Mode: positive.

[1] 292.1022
292.1026/0.89 (precursor)
274.0923/0.65 (C11H16NO7+ (H2O lost))
256.0815/0.12 (C11H14NO6+ (2 H2O lost))
246.0973/0.32 (C10H16NO6+ (CH2O2 lost))
238.0720/0.11 (C11H12NO5+ (3 H2O lost))
228.0874/0.13 (C10H14NO5+ (CH2O2 + H2O lost))
226.0715/1.00 (C10H12NO5+ (CH6O3 lost))
210.0770/0.10 (C10H12NO4+ (CH6O4 lost))
208.0610/0.38 (C10H10NO4+ (CH8O4 lost))
196.0605/0.27 (C9H10NO4+ (C2H8O4 lost))
192.0660/0.11 (C10H10NO3+)
180.0657/0.24 (C9H10NO3+)
164.0707/0.10 (C9H10NO2+)
162.0553/0.21 (C9H8NO2+)
161.0683/0.11
160.0609/0.19
150.0553/0.09 (C8H8NO2+)
148.0607/0.47 (C5H10NO4+)
143.0580/0.09
142.0501/0.25 (C6H8NO3+)
138.0549/0.14 (C7H8NO2+)
134.0602/0.23 (C8H8NO+)
130.0502/0.43 (C5H8NO3+)
127.0392/0.22 (C6H7O3+)
126.0551/0.18 (C6H8NO2+)
114.0551/0.37 (C5H8NO2+)
112.0396/0.15 (C5H6NO2+)
109.0287/0.09 (C6H5O2+)
102.0551/0.24 (C4H8NO2+)
98.0602/0.10
97.0286/0.79 (C5H5O2+)
96.0445/0.13 (C5H6NO+)
87.0318/0.13
85.0286/0.27 (C4H5O2+)
84.0446/0.73 (C4H6NO+)
81.0336/0.10 (C5H5O+)
Annotation: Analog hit: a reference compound | O=CC(NC(CCC(=O)O)C(=O)O)C(O)C(O)C(O)CO | [M+H]+ | delta -18.0106 | -H2O. Ion formula C11H18NO8+. The formula is firmer than the structure. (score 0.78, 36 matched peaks). Eluted at 1.6 min.

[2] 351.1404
351.1400/0.38 (precursor)
333.1298/0.17 (C13H21N2O8+ (H2O lost))
315.1184/0.58 (C13H19N2O7+ (2 H2O lost))
297.1081/0.56 (C13H17N2O6+ (3 H2O lost))
269.1138/0.12 (C12H17N2O5+ (CH6O4 lost))
267.1336/0.04
253.1184/0.78 (C12H17N2O4+ (CH6O5 lost))
248.1131/0.35 (C10H18NO6+)
234.0608/0.05 (C8H12NO7+)
230.1026/0.86 (C10H16NO5+)
217.1192/0.06 (C9H17N2O4+)
216.0507/0.12 (C8H10NO6+)
212.0922/0.11 (C10H14NO4+)
202.1080/0.04 (C9H16NO4+)
198.0396/0.06
196.0969/0.04 (C10H14NO3+)
194.0816/0.14 (C10H12NO3+)
175.1080/0.17 (C7H15N2O3+)
170.0450/0.05 (C7H8NO4+)
168.1024/0.07 (C9H14NO2+)
154.0501/0.94 (C7H8NO3+)
150.0916/1.00 (C9H12NO+)
141.0184/0.06 (C6H5O4+)
138.0914/0.04
132.0807/0.04
114.0915/0.26 (C6H12NO+)
113.0234/0.05 (C5H5O3+)
108.0444/0.10 (C6H6NO+)
97.0288/0.05 (C5H5O2+)
96.0807/0.04 (C6H10N+)
96.0445/0.11 (C5H6NO+)
86.0965/0.08 (C5H12N+)
84.0810/0.15 (C5H10N+)
82.0653/0.06 (C5H8N+)
81.0338/0.13 (C5H5O+)
72.0811/0.74 (C4H10N+)
Annotation: Likely formula C13H22N2O9 ([M+H]+, ion C13H23N2O9+). Class: Carboxylic acids and derivatives. Eluted at 2.0 min.
Structure candidates for C13H22N2O9 [M+H]+, most likely first: 12% CC(C)C(NC(=O)C1OC(O)C(O)C(O)C1O)C(=O)NCC(=O)O (in silico) | 88% something else

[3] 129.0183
129.0184/0.74 (precursor)
111.0078/1.00 (C5H3O3+ (H2O lost))
85.0286/0.02
84.0810/0.03
84.0446/0.04
83.0493/0.01
83.0130/0.18 (C4H3O2+ (CH2O2 lost))
72.0811/0.02
Annotation: The ion is C5H5O4+. May be an in-source fragment. Eluted at 1.7 min.

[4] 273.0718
255.0618/0.04
238.0337/0.05
227.0663/0.03
211.0718/0.40 (C9H11N2O4+ (CH2O3 lost))
210.0399/0.17 (C9H8NO5+ (CH5NO2 lost))
209.0560/0.19 (C9H9N2O4+ (CH2O2 + H2O lost))
194.0451/0.85 (C9H8NO4+ (CH5NO3 lost))
192.0291/0.08 (C9H6NO4+ (CH7NO3 lost))
176.0343/0.03
170.0448/0.05 (C7H8NO4+)
167.0813/0.06 (C8H11N2O2+)
166.0502/0.60 (C8H8NO3+)
165.0661/0.21 (C8H9N2O2+)
164.0348/0.05 (C8H6NO3+)
152.0345/0.59 (C7H6NO3+)
150.0553/0.25 (C8H8NO2+)
148.0395/0.17 (C8H6NO2+)
140.0341/0.05 (C6H6NO3+)
139.0390/0.07 (C7H7O3+)
125.0234/0.09 (C6H5O3+)
124.0393/0.08 (C6H6NO2+)
122.0602/1.00 (C7H8NO+)
122.0238/0.17 (C6H4NO2+)
121.0283/0.04
120.0447/0.16 (C7H6NO+)
116.0344/0.04
108.0445/0.61 (C6H6NO+)
97.0286/0.26 (C5H5O2+)
96.0445/0.37 (C5H6NO+)
95.0493/0.49 (C6H7O+)
87.0555/0.54 (C3H7N2O+)
84.0446/0.05 (C4H6NO+)
81.0337/0.62 (C5H5O+)
80.0498/0.06 (C5H6N+)
72.0448/0.03
70.0291/0.06 (C3H4NO+)
Annotation: The ion is C10H13N2O7+. Eluted at 1.9 min.

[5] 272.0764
272.0764/0.35 (precursor)
254.0661/1.00 (C11H12NO6+ (H2O lost))
236.0556/0.36 (C11H10NO5+ (2 H2O lost))
218.0454/0.01
208.0607/0.09 (C10H10NO4+ (CH2O2 + H2O lost))
194.0447/0.03
192.0657/0.23 (C10H10NO3+ (CH4O4 lost))
190.0500/0.44 (C10H8NO3+ (CH6O4 lost))
164.0708/0.05 (C9H10NO2+)
163.0393/0.01
162.0551/0.11 (C9H8NO2+)
150.0553/0.02
148.0760/0.02
148.0395/0.15 (C8H6NO2+)
147.0680/0.19 (C9H9NO+•)
146.0602/0.22 (C9H8NO+)
136.0395/0.05 (C7H6NO2+)
134.0602/0.03
124.0395/0.06 (C6H6NO2+)
120.0443/0.01
118.0655/0.01
109.0286/0.03
106.0651/0.02
85.0286/0.06 (C4H5O2+)
84.0447/0.05 (C4H6NO+)
Annotation: Likely formula C11H13NO7 ([M+H]+, ion C11H14NO7+). Eluted at 2.0 min.

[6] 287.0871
270.0611/0.09 (C11H12NO7+ (NH3 lost))
252.0504/0.12 (C11H10NO6+ (H2O + NH3 lost))
225.0873/0.08 (C10H13N2O4+ (CH2O3 lost))
224.0559/0.08 (C10H10NO5+ (CH5NO2 lost))
223.0716/0.09 (C10H11N2O4+ (CH2O2 + H2O lost))
208.0608/1.00 (C10H10NO4+ (CH5NO3 lost))
206.0453/0.10 (C10H8NO4+ (CH7NO3 lost))
180.0658/0.15 (C9H10NO3+)
179.0818/0.04
178.0499/0.07 (C9H8NO3+)
162.0552/0.43 (C9H8NO2+)
157.0612/0.08 (C6H9N2O3+)
141.0183/0.03
140.0340/0.04
136.0758/0.10 (C8H10NO+)
134.0601/0.54 (C8H8NO+)
130.0500/0.59 (C5H8NO3+)
125.0234/0.13 (C6H5O3+)
122.0603/0.03
119.0492/0.05 (C8H7O+)
114.0549/0.07 (C5H8NO2+)
111.0557/0.02
107.0493/0.03
106.0651/0.08 (C7H8N+)
102.0551/0.07 (C4H8NO2+)
101.0711/0.03
97.0285/0.55 (C5H5O2+)
96.0444/0.16 (C5H6NO+)
95.0490/0.03
95.0129/0.06 (C5H3O2+)
94.0288/0.03
91.0546/0.04
86.0602/0.08 (C4H8NO+)
85.0286/0.09 (C4H5O2+)
84.0446/0.65 (C4H6NO+)
81.0337/0.56 (C5H5O+)
Annotation: Ion formula probably C11H15N2O7+. Class: Carboxylic acids and derivatives. Eluted at 2.0 min.

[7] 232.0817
232.0818/0.15 (precursor)
214.1076/0.04
214.0713/0.29 (C9H12NO5+ (H2O lost))
196.0607/0.52 (C9H10NO4+ (2 H2O lost))
186.1123/0.08
186.0763/0.41 (C8H12NO4+ (CH2O2 lost))
178.0502/0.02
169.0688/0.04
168.1023/0.02
168.0658/1.00 (C8H10NO3+ (CH2O2 + H2O lost))
150.0552/0.76 (C8H8NO2+ (CH6O4 lost))
140.0708/0.17 (C7H10NO2+ (C2H4O4 lost))
138.0549/0.02
131.0574/0.02
131.0340/0.02 (C5H7O4+)
130.0500/0.24 (C5H8NO3+)
128.0705/0.02 (C6H10NO2+)
126.0553/0.03 (C6H8NO2+)
122.0602/0.39 (C7H8NO+)
112.0758/0.03
110.0601/0.10 (C6H8NO+)
108.0444/0.04 (C6H6NO+)
102.0552/0.08 (C4H8NO2+)
98.0602/0.03 (C5H8NO+)
96.0443/0.02
94.0652/0.17 (C6H8N+)
88.0395/0.01 (C3H6NO2+)
86.0964/0.02
86.0600/0.02
85.0286/0.28 (C4H5O2+)
84.0809/0.02
84.0446/0.44 (C4H6NO+)
83.0369/0.03
82.0653/0.06 (C5H8N+)
80.0498/0.03 (C5H6N+)
72.0811/0.03
Annotation: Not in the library, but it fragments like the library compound (O=C(O)CCC(NC(CC(=O)O)C(=O)O)C(=O)O) offset by -31.9898 = -O2. Likely C9H13NO6, observed as [M+H]+. Probably two oxygens fewer; the site is not known. The scaffold is a hypothesis. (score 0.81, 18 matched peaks). Eluted at 1.5 min.

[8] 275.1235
275.1244/0.59 (precursor)
247.1289/0.02
239.0745/0.02
229.1188/0.07 (C10H17N2O4+ (CH2O2 lost))
227.0744/0.05
215.1029/0.03
209.0643/0.02
203.1026/0.02
197.0639/0.04
193.0697/0.01
186.0762/0.10 (C8H12NO4+ (C3H7NO2 lost))
174.0764/0.15 (C7H12NO4+)
169.0976/0.05 (C8H13N2O2+)
156.0658/0.01
151.0587/0.01
142.0865/0.15 (C7H12NO2+)
141.1388/0.02
135.0633/0.01
130.0864/0.05 (C6H12NO2+)
130.0500/0.01
128.0708/0.13 (C6H10NO2+)
116.0707/0.15 (C5H10NO2+)
114.0551/1.00 (C5H8NO2+)
110.0601/0.01
102.0552/0.03
98.0602/0.02
98.0319/0.02
97.0285/0.02
86.0602/0.15 (C4H8NO+)
84.0809/0.03
84.0446/0.03
72.0812/0.01
70.0655/0.12 (C4H8N+)
Annotation: Likely formula C11H18N2O6 ([M+H]+, ion C11H19N2O6+). Eluted at 1.5 min.

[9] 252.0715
252.0714/0.07 (precursor)
234.0612/0.23 (C8H12NO7+ (H2O lost))
216.0508/0.74 (C8H10NO6+ (2 H2O lost))
206.0926/0.02
206.0664/0.02
198.0399/0.02
188.0557/0.06 (C7H10NO5+ (CH2O2 + H2O lost))
170.0451/0.02
154.0501/0.98 (C7H8NO3+ (CH6O5 lost))
152.0345/0.06 (C7H6NO3+)
142.0503/0.01
141.0183/0.01
136.0620/0.01
132.1021/0.01
128.0344/0.03
126.0553/0.01
124.0394/0.02
121.0647/0.02
118.0498/0.02
108.0445/1.00 (C6H6NO+)
104.1071/0.08
97.0285/0.05 (C5H5O2+)
96.0444/0.02
88.0394/0.01
86.0238/0.01
85.0285/0.02
84.0446/0.01
81.0337/0.14 (C5H5O+)
76.0397/0.04
72.0448/0.03
71.0131/0.01
Annotation: Likely formula C8H13NO8 ([M+H]+, ion C8H14NO8+). Class: Carboxylic acids and derivatives. Eluted at 1.8 min.
Structure candidates for C8H13NO8 [M+H]+, most likely first: 12% 2-[(3,4,5,6-tetrahydroxyoxane-2-carbonyl)amino]acetic acid, O=C(O)CNC(=O)C1OC(O)C(O)C(O)C1O (in silico) | 3% O=CC(O)C(O)C(O)C(O)C(=O)NCC(=O)O (in silico) | 85% something else

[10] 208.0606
208.0608/1.00 (precursor)
191.0733/0.01
190.1081/0.06
190.0867/0.02
190.0710/0.03
190.0030/0.02
180.0656/0.13 (C9H10NO3+ (CO lost))
172.0973/0.02
172.0609/0.03
162.0553/0.26 (C9H8NO2+ (CH2O2 lost))
152.0708/0.07 (C8H10NO2+ (C2O2 lost))
148.0428/0.03
146.9969/0.03
144.0658/0.03
136.0759/0.05 (C8H10NO+ (C2O3 lost))
134.0602/0.62 (C8H8NO+ (C2H2O3 lost))
126.0550/0.09 (C6H8NO2+ (C4H2O2 lost))
124.0759/0.03 (C7H10NO+ (C3O3 lost))
119.0490/0.04 (C8H7O+ (C2H3NO3 lost))
118.0656/0.01
107.0493/0.03 (C7H7O+)
106.0653/0.17 (C7H8N+)
105.0006/0.03
98.0602/0.05
97.0284/0.01
96.0809/0.02
96.0445/0.06 (C5H6NO+)
95.0127/0.04 (C5H3O2+)
94.0289/0.01
91.0542/0.03 (C7H7+)
86.9900/0.02
85.0285/0.02
84.0446/0.14 (C4H6NO+)
81.0338/0.04 (C5H5O+)
79.0544/0.03 (C6H7+)
70.0655/0.01
Annotation: The ion is C10H10NO4+. Eluted at 1.4 min.

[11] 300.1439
300.1440/0.08 (precursor)
282.1335/0.75 (C14H20NO5+ (H2O lost))
264.1233/0.08 (C14H18NO4+ (2 H2O lost))
216.1023/0.02
162.0765/0.06 (C6H12NO4+)
150.0916/0.05 (C9H12NO+)
144.0659/0.04
121.0650/1.00 (C8H9O+)
103.0543/0.03
97.0286/0.02
96.0445/0.03
95.0493/0.02
93.0700/0.06 (C7H9+)
91.0543/0.02
70.0654/0.01
Annotation: Likely formula C14H21NO6 ([M+H]+, ion C14H22NO6+). Eluted at 1.9 min.
Structure candidates for C14H21NO6 [M+H]+, most likely first: 6% Oc1ccc(CCNCC2(O)OCC(O)C(O)C2O)cc1 (in silico) | 5% OCC1OC(O)(CNCCc2ccc(O)cc2)C(O)C1O (in silico) | 89% something else

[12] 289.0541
289.0545/1.00 (precursor)
271.0431/0.17
253.0340/0.09 (C11H9O7+ (2 H2O lost))
245.0633/0.05
243.0505/0.08 (C10H11O7+ (CH2O2 lost))
219.0184/0.03
209.0447/0.03 (C10H9O5+ (CH4O4 lost))
201.0460/0.03
200.0443/0.06
197.0440/0.03 (C9H9O5+ (C2H4O4 lost))
197.0087/0.03 (C8H5O6+ (C3H8O3 lost))
183.0289/0.12 (C8H7O5+)
181.0492/0.04 (C9H9O4+)
179.0343/0.03 (C9H7O4+)
177.0396/0.13 (C6H9O6+)
167.0342/0.05 (C8H7O4+)
163.0392/0.04 (C9H7O3+)
163.0258/0.05
155.0340/0.05 (C7H7O4+)
151.0392/0.03 (C8H7O3+)
149.0127/0.06
143.0345/0.04 (C6H7O4+)
142.0221/0.04
141.0184/0.57 (C6H5O4+)
131.0537/0.04
130.0500/0.07
129.0185/0.03 (C5H5O4+)
127.0385/0.05 (C6H7O3+)
115.0391/0.06 (C5H7O3+)
113.0234/0.33 (C5H5O3+)
98.0319/0.06
97.0285/0.12 (C5H5O2+)
95.0129/0.34 (C5H3O2+)
85.0478/0.04
85.0286/0.10 (C4H5O2+)
84.0446/0.08
Annotation: The ion is C11H13O9+. Eluted at 2.1 min.

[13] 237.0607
228.0404/0.07
201.0394/0.17 (C8H9O6+ (2 H2O lost))
191.0556/0.07 (C7H11O6+ (CH2O2 lost))
183.0286/0.12 (C8H7O5+ (3 H2O lost))
173.0448/0.56 (C7H9O5+ (CH2O2 + H2O lost))
171.0291/0.06 (C7H7O5+ (CH6O3 lost))
170.9969/0.05
165.0186/0.42 (C8H5O4+ (H8O4 lost))
158.9965/0.05
155.0341/0.73 (C7H7O4+ (CH6O4 lost))
153.0185/0.39 (C7H5O4+ (CH8O4 lost))
145.0496/0.19 (C6H9O4+ (C2H4O4 lost))
141.0184/0.06 (C6H5O4+ (C2H8O4 lost))
139.0390/0.11 (C7H7O3+ (CH6O5 lost))
137.0234/0.32 (C7H5O3+)
129.0184/0.06 (C5H5O4+)
127.0391/0.58 (C6H7O3+)
126.0317/0.09
125.0235/0.30 (C6H5O3+)
120.0808/0.08
115.0391/0.07 (C5H7O3+)
113.0236/0.20 (C5H5O3+)
111.0443/0.09 (C6H7O2+)
109.0286/0.46 (C6H5O2+)
101.0234/0.16 (C4H5O3+)
99.0441/0.18 (C5H7O2+)
98.9754/0.05
97.0286/0.97 (C5H5O2+)
95.0129/0.10 (C5H3O2+)
85.0286/1.00 (C4H5O2+)
83.0492/0.06 (C5H7O+)
83.0128/0.10 (C4H3O2+)
81.0337/0.41 (C5H5O+)
73.0288/0.17 (C3H5O2+)
71.0495/0.06 (C4H7O+)
71.0131/0.24 (C3H3O2+)
Annotation: Likely formula C8H12O8 ([M+H]+, ion C8H13O8+). Eluted at 1.6 min.

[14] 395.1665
395.1659/0.47 (precursor)
377.1561/0.13 (C15H25N2O9+ (H2O lost))
359.1829/0.05
359.1453/0.43 (C15H23N2O8+ (2 H2O lost))
341.1350/0.22 (C15H21N2O7+ (3 H2O lost))
323.1238/0.05 (C15H19N2O6+ (H8O4 lost))
313.1393/0.12 (C14H21N2O6+ (CH6O4 lost))
311.1595/0.18
297.1442/0.64 (C14H21N2O5+ (CH6O5 lost))
279.1338/0.08 (C14H19N2O4+)
260.0765/0.10 (C10H14NO7+)
248.1132/0.54 (C10H18NO6+)
242.0668/0.06
230.1398/0.05 (C11H20NO4+)
230.1027/1.00 (C10H16NO5+)
219.1347/0.10 (C9H19N2O4+)
212.0922/0.14 (C10H14NO4+)
202.1075/0.07 (C9H16NO4+)
198.0763/0.45 (C9H12NO4+)
196.0976/0.09 (C10H14NO3+)
194.0814/0.17 (C10H12NO3+)
184.0969/0.06 (C9H14NO3+)
170.0453/0.05 (C7H8NO4+)
168.1023/0.04 (C9H14NO2+)
164.1075/0.06 (C10H14NO+)
150.0916/0.89 (C9H12NO+)
114.0915/0.22 (C6H12NO+)
102.0552/0.04 (C4H8NO2+)
97.0285/0.07 (C5H5O2+)
96.0445/0.16 (C5H6NO+)
86.0966/0.10 (C5H12N+)
84.0810/0.15 (C5H10N+)
84.0446/0.05 (C4H6NO+)
82.0654/0.06 (C5H8N+)
81.0338/0.17 (C5H5O+)
72.0812/0.48 (C4H10N+)
Annotation: Likely formula C15H26N2O10 ([M+H]+, ion C15H27N2O10+). Eluted at 1.8 min.

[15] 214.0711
214.0713/0.14 (precursor)
196.0607/0.80 (C9H10NO4+ (H2O lost))
179.0488/0.15
177.9993/0.03
177.0330/0.07
173.0928/0.03
170.0272/0.04
168.0658/0.35 (C8H10NO3+ (CH2O2 lost))
162.0222/0.17
150.0552/1.00 (C8H8NO2+ (CH2O2 + H2O lost))
144.0115/0.05
142.0324/0.07
140.0707/0.12 (C7H10NO2+ (C2H2O3 lost))
131.0460/0.03
130.0501/0.19 (C5H8NO3+ (C4H4O2 lost))
122.0602/0.59 (C7H8NO+ (C2H4O4 lost))
120.0116/0.23
119.0176/0.04
116.0166/0.08
108.0444/0.06 (C6H6NO+)
106.0649/0.02
102.0553/0.03
98.0602/0.03
94.0652/0.27 (C6H8N+)
94.0289/0.03
92.0165/0.04
91.9623/0.03
85.0398/0.02
85.0285/0.08 (C4H5O2+)
84.0446/0.44 (C4H6NO+)
83.0367/0.04
80.0498/0.04 (C5H6N+)
76.0396/0.05 (C2H6NO2+)
76.0219/0.29
74.0062/0.47
73.0288/0.05 (C3H5O2+)
Annotation: The ion is C9H12NO5+. Class: Carboxylic acids and derivatives. Eluted at 1.5 min.

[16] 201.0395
201.0398/0.09 (precursor)
183.0293/0.06 (C8H7O5+ (H2O lost))
165.0186/1.00 (C8H5O4+ (2 H2O lost))
155.0341/0.16 (C7H7O4+ (CH2O2 lost))
139.0394/0.02
137.0235/0.47 (C7H5O3+ (CH2O2 + H2O lost))
127.0391/0.08 (C6H7O3+ (C2H2O3 lost))
126.0313/0.36 (C6H6O3+•)
125.0236/0.11 (C6H5O3+ (C2H4O3 lost))
116.9861/0.01
113.0236/0.03
111.0441/0.01
109.0286/0.08 (C6H5O2+ (C2H4O4 lost))
99.0443/0.04 (C5H7O2+)
97.0286/0.14 (C5H5O2+)
95.0129/0.03
85.0286/0.06 (C4H5O2+)
83.0130/0.02
81.0338/0.06 (C5H5O+)
71.0496/0.02
71.0131/0.03
Annotation: The ion is C8H9O6+. Co-elutes with scan 13, which gives this ion as a fragment: possibly formed in the source. Eluted at 1.6 min.

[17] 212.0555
212.0557/0.78 (precursor)
194.0452/0.69 (C9H8NO4+ (H2O lost))
166.0862/0.03
166.0502/1.00 (C8H8NO3+ (CH2O2 lost))
152.0345/0.49 (C7H6NO3+ (C2H4O2 lost))
148.0393/0.11 (C8H6NO2+ (CH2O2 + H2O lost))
141.0175/0.02
138.0552/0.06 (C7H8NO2+ (C2H2O3 lost))
124.0392/0.08 (C6H6NO2+ (C3H4O3 lost))
122.0602/0.86 (C7H8NO+ (C2H2O4 lost))
122.0236/0.08 (C6H4NO2+ (C3H6O3 lost))
120.0447/0.09 (C7H6NO+ (C2H4O4 lost))
108.0442/0.04 (C6H6NO+)
99.0076/0.02
97.0286/0.33 (C5H5O2+)
96.0445/0.30 (C5H6NO+)
95.0493/0.37 (C6H7O+)
94.0652/0.07 (C6H8N+)
88.0394/0.02
85.0286/0.06 (C4H5O2+)
81.0337/0.03
80.0496/0.08 (C5H6N+)
75.0960/0.01
73.0288/0.06 (C3H5O2+)
71.0130/0.05 (C3H3O2+)
Annotation: The ion is C9H10NO5+. Eluted at 1.6 min.

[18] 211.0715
211.0723/0.45 (precursor)
194.0452/0.98 (C9H8NO4+ (NH3 lost))
191.0397/0.01
183.0654/0.06
166.0502/0.53 (C8H8NO3+ (CH3NO lost))
165.0664/0.27 (C8H9N2O2+ (CH2O2 lost))
152.0346/0.60 (C7H6NO3+ (C2H5NO lost))
150.0551/0.23 (C8H8NO2+ (CH3NO2 lost))
148.9770/0.02
148.0395/0.08 (C8H6NO2+ (CH5NO2 lost))
141.0131/0.01
125.0235/0.02
124.0396/0.06 (C6H6NO2+ (C3H5NO2 lost))
123.0808/0.02
123.0547/0.02
122.0603/1.00 (C7H8NO+ (C2H3NO3 lost))
122.0238/0.16 (C6H4NO2+ (C3H7NO2 lost))
109.1014/0.01
108.0445/0.86 (C6H6NO+)
106.0291/0.01
99.0080/0.02
98.9753/0.03
97.0285/0.25 (C5H5O2+)
96.0445/0.40 (C5H6NO+)
95.0493/0.45 (C6H7O+)
94.0652/0.02
91.0542/0.01
87.0555/0.66 (C3H7N2O+)
85.0285/0.02
83.0490/0.02
81.0336/0.21 (C5H5O+)
80.0497/0.07 (C5H6N+)
73.0288/0.03
72.0447/0.02
70.0656/0.02
70.0292/0.05 (C3H4NO+)
Annotation: The ion is C9H11N2O4+. Class: Carboxylic acids and derivatives. Eluted at 1.9 min.

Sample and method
Organism listed for the study: Solanum lycopersicum
Instrument: Q Exactive
Extract: methanol-water (1:1)
Method: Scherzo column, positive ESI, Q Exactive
Project: Tomato Endophyte Positive Mode
